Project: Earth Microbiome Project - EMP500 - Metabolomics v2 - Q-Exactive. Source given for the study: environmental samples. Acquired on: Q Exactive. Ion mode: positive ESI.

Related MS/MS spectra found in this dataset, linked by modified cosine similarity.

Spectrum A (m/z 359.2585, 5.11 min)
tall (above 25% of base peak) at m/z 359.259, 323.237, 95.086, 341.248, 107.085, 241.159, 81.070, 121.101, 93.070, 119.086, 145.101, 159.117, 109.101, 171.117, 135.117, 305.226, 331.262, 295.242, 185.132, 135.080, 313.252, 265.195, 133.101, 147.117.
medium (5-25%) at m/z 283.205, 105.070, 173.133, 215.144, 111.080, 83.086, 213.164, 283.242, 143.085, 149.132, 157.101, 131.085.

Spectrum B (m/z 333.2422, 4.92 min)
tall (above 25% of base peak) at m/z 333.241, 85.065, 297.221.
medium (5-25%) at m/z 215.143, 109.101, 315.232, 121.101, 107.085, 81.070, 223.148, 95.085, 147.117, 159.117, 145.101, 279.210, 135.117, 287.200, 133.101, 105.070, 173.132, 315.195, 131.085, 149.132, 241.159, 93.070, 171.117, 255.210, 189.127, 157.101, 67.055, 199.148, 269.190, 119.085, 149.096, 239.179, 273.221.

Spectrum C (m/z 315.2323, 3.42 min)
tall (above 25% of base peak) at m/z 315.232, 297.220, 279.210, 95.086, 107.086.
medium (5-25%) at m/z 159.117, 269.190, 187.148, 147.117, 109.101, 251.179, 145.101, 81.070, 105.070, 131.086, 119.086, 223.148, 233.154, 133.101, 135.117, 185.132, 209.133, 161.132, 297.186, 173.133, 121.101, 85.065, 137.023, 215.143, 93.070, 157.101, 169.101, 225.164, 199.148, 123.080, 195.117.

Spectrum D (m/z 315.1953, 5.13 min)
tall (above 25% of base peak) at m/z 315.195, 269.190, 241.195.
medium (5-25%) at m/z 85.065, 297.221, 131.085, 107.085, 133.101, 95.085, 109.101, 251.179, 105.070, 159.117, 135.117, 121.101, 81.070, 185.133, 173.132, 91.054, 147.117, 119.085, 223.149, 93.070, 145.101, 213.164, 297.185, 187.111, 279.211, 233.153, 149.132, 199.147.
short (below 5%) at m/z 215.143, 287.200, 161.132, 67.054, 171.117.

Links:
B vs D: delta m/z 18.047, +CH6
B vs C: delta m/z 18.010, +H2O
A vs B: delta m/z 26.016, +C2H2

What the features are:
B: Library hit: Alfaxalone; C21H32O3; [M+H]+; CC(=O)C1CCC2C3CCC4CC(O)CCC4(C)C3C(=O)CC12C.
D: Peaks explained: 269.190 C19H25O+, 241.195 C18H25+. Ion formula C20H27O3+; adduct and structure open.
C: Ion formula C21H31O2+; adduct and structure open. Class: Steroids and steroid derivatives.
A: Level 3: related to the [M+H]+ ion of Alfaxalone, CC(=O)C1CCC2C3CCC4CC(O)CCC4(C)C3C(=O)CC12C, with +C2H2 (+26.0157 Da). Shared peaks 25, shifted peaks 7. That gives C23H34O3 ([M+H]+). The scaffold is a hypothesis.
